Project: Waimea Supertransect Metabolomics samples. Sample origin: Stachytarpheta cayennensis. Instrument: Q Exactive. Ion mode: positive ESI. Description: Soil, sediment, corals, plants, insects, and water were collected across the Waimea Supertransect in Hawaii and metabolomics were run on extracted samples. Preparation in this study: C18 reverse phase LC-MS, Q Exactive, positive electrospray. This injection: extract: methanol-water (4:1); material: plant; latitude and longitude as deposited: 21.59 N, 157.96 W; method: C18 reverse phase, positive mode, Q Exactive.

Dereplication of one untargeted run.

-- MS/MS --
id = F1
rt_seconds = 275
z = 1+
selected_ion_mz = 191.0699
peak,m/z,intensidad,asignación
1,77.039,244,C6H5+
2,79.055,291,C6H7+
3,91.055,273,C7H7+
4,95.049,372,C6H7O+
5,103.054,779,C8H7+
6,117.070,124,C9H9+
7,119.086,641,C9H11+
8,131.049,2309,C9H7O+
9,132.057,255,
10,135.080,258,C9H11O+
11,149.060,233,C9H9O2+
12,159.044,9999,C10H7O2+
13,163.075,192,C10H11O2+
14,191.070,7114,precursor
ID: Level 3: related to the [M+H-H2O]+ ion of Sinapyl alcohol, COc1cc(C=CCO)cc(OC)c1O, with -H2 (-2.0157 Da). That gives C11H11O3+. The link is tentative.

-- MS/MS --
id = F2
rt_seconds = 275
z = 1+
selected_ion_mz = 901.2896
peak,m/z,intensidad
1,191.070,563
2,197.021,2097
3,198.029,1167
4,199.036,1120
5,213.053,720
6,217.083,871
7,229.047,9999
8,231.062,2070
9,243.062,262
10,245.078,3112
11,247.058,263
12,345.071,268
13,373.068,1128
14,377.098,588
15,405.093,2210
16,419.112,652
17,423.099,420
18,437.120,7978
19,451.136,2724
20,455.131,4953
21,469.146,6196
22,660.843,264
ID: Unassigned.

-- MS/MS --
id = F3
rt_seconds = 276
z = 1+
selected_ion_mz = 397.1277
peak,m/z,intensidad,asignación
1,91.055,131,
2,103.054,145,
3,119.086,359,
4,131.049,798,C9H7O+
5,132.057,102,
6,147.044,141,
7,159.044,4843,C10H7O2+
8,175.039,579,C10H7O3+
9,189.054,2580,C11H9O3+
10,190.062,1539,C11H10O3+•
11,191.070,9999,C11H11O3+
12,249.090,129,
13,267.100,129,
14,277.085,217,
15,287.070,112,
16,305.080,179,
17,309.112,205,
18,319.095,212,
19,337.106,294,
20,347.091,220,
21,365.101,896,C21H17O6+
22,397.127,395,precursor
ID: Composition C22H21O7+; not identified further.

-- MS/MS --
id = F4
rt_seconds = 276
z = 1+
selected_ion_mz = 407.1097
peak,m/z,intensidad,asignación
1,149.060,1527,C9H9O2+
2,159.044,526,C10H7O2+
3,177.054,3025,C10H9O3+
4,191.070,2800,C11H11O3+
5,199.036,6533,C10H8NaO3+
6,203.068,861,C10H12NaO3+
7,209.081,828,C11H13O4+
8,211.036,1105,C11H8NaO3+
9,213.052,846,C11H10NaO3+
10,231.063,9999,C11H12NaO4+
11,285.087,641,
12,300.026,522,
13,313.083,868,C19H14NaO3+
14,317.115,4609,C19H18NaO3+
15,330.014,588,
16,335.126,524,C19H20NaO4+
17,345.109,3247,C20H18NaO4+
18,361.105,1736,C20H18NaO5+
19,363.123,735,
20,375.084,514,C20H16NaO6+
21,389.099,7636,
22,407.109,4885,precursor
ID: Likely formula C21H20O7 ([M+Na]+, ion C21H20NaO7+).

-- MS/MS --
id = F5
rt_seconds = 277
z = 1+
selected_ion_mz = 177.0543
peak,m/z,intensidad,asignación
1,77.039,166,
2,79.055,122,
3,91.055,1388,C7H7+
4,93.070,3957,C7H9+
5,95.050,555,C6H7O+
6,103.054,283,
7,105.070,316,
8,121.065,2159,C8H9O+
9,131.049,159,
10,149.060,9999,C9H9O2+
11,159.044,139,
12,177.054,2827,precursor
ID: Composition C10H9O3+; not identified further.

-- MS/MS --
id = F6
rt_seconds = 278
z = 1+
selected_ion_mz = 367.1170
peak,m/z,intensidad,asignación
1,131.049,591,C9H7O+
2,159.044,495,C10H7O2+
3,163.075,944,C10H11O2+
4,189.054,8813,C11H9O3+
5,191.070,1313,C11H11O3+
6,203.034,1769,C11H7O4+
7,223.111,557,C16H15O+
8,233.096,732,C17H13O+
9,245.095,439,C18H13O+
10,247.075,487,C17H11O2+
11,251.106,595,C17H15O2+
12,261.091,1240,C18H13O2+
13,263.106,902,C18H15O2+
14,264.078,599,
15,273.091,754,C19H13O2+
16,279.101,2480,C18H15O3+
17,289.085,1730,C19H13O3+
18,292.073,576,
19,307.096,4526,C19H15O4+
20,317.080,1025,
21,335.091,9999,C20H15O5+
22,367.116,857,precursor
ID: Composition C21H19O6+; not identified further.

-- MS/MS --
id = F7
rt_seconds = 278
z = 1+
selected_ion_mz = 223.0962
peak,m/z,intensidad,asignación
1,79.055,180,
2,91.055,466,C7H7+
3,95.050,171,
4,103.054,1378,C8H7+
5,107.049,361,
6,119.086,163,
7,123.081,719,C8H11O+
8,131.049,8153,C9H7O+
9,133.065,171,
10,135.044,404,C8H7O2+
11,135.080,155,
12,140.961,148,
13,149.060,175,
14,158.997,168,
15,159.044,5620,C10H7O2+
16,163.039,1295,C9H7O3+
17,163.075,644,C10H11O2+
18,177.054,9999,C10H9O3+
19,191.034,2055,
20,191.070,7568,C11H11O3+
21,205.050,267,
22,223.096,1859,precursor
ID: Likely formula C12H14O4 ([M+H]+, ion C12H15O4+).
Ranked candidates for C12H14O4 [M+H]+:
- dimethyl 2-benzylpropanedioate, COC(=O)C(Cc1ccccc1)C(=O)OC 6%
- dimethyl 3,3a,6,6a-tetrahydropentalene-1,4-dicarboxylate, COC(=O)C1=CCC2C(C(=O)OC)=CCC12 4%
- not listed 90%

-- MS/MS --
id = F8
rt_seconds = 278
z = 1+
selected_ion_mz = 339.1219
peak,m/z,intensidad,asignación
1,131.049,1120,C9H7O+
2,159.044,5165,C10H7O2+
3,165.070,1152,C13H9+
4,191.070,9999,C11H11O3+
5,195.117,2311,C15H15+
6,205.101,1549,C16H13+
7,207.117,1269,C16H15+
8,209.096,1549,C15H13O+
9,223.112,3789,C16H15O+
10,233.096,3091,C17H13O+
11,237.091,1782,C16H13O2+
12,251.106,9457,C17H15O2+
13,261.091,9052,C18H13O2+
14,262.098,3210,C18H14O2+•
15,263.106,1064,C18H15O2+
16,279.101,7543,C18H15O3+
17,289.085,2820,C19H13O3+
18,293.116,1827,
19,307.096,3945,
20,311.127,1628,
21,321.112,3703,C20H17O4+
22,339.122,4606,precursor
ID: Composition C20H19O5+; not identified further.
Ranked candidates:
- Methyl tanshinonate, COC(=O)C1(C)CCCc2c1ccc1c2C(=O)C(=O)c2c(C)coc2-1 as [M+H]+ 19%
- COC(=O)c1cc(C)c2c3c1C(=O)CC14C(=O)OC(CC1C)C(C2)C34O as [M+H-H2O]+ 8%
- C=C1C(=O)C23CC1(O)CCC2C12C=CC(O)C(C)(C(=O)O1)C2C3C(=O)OC as [M+H-2H2O]+ 3%
- not listed 70%

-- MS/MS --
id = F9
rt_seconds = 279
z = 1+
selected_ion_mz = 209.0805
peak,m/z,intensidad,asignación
1,84.960,279,
2,91.055,560,C7H7+
3,93.070,1734,C7H9+
4,95.050,234,
5,103.055,184,
6,105.070,155,
7,121.065,1357,C8H9O+
8,131.049,339,
9,149.060,9999,C9H9O2+
10,159.044,1200,C10H7O2+
11,163.075,145,
12,177.054,6879,C10H9O3+
13,191.070,2522,C11H11O3+
14,195.065,280,
15,209.081,143,precursor
ID: Composition C11H13O4+; not identified further.

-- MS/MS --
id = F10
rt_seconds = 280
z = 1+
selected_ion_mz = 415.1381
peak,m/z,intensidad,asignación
1,91.055,137,
2,103.055,130,
3,119.086,292,
4,131.049,615,C9H7O+
5,147.044,287,
6,159.044,3855,C10H7O2+
7,175.039,550,C10H7O3+
8,189.054,2104,C11H9O3+
9,190.062,1047,C11H10O3+•
10,191.070,9999,C11H11O3+
11,193.049,116,
12,207.065,490,C11H11O4+
13,249.090,152,
14,277.085,254,
15,305.080,262,
16,319.096,143,
17,333.075,142,
18,337.106,186,
19,347.091,185,
20,365.102,1465,C21H17O6+
21,397.128,2107,C22H21O7+
22,415.138,483,precursor
ID: Composition C22H23O8+; not identified further.

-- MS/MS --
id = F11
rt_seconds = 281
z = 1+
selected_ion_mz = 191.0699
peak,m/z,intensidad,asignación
1,77.039,223,C6H5+
2,79.055,310,C6H7+
3,91.055,424,C7H7+
4,95.050,393,C6H7O+
5,103.054,744,C8H7+
6,105.070,182,C8H9+
7,117.070,149,C9H9+
8,119.086,714,C9H11+
9,131.049,2472,C9H7O+
10,132.057,306,
11,135.080,542,C9H11O+
12,148.052,137,
13,149.060,249,C9H9O2+
14,159.044,9999,C10H7O2+
15,163.075,1004,C10H11O2+
16,191.070,7192,precursor
ID: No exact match. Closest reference: Sinapyl alcohol, COc1cc(C=CCO)cc(OC)c1O ([M+H-H2O]+ 193.0859), shifted by -2.0157 (-H2). Ion formula C11H11O3+. The link is tentative. Co-elutes with F7, which gives this ion as a fragment: possibly formed in the source.

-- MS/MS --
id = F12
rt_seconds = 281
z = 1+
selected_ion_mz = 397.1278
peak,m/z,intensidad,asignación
1,91.055,118,
2,103.054,169,
3,119.086,366,
4,131.049,835,C9H7O+
5,132.057,108,
6,147.044,143,
7,159.044,4914,C10H7O2+
8,175.039,619,C10H7O3+
9,189.054,2719,C11H9O3+
10,190.062,1520,C11H10O3+•
11,191.070,9999,C11H11O3+
12,249.091,139,
13,277.086,202,
14,287.070,117,
15,305.080,200,
16,309.111,128,
17,319.096,138,
18,337.107,225,
19,347.091,160,
20,365.102,973,C21H17O6+
21,397.128,403,precursor
ID: Composition C22H21O7+; not identified further.
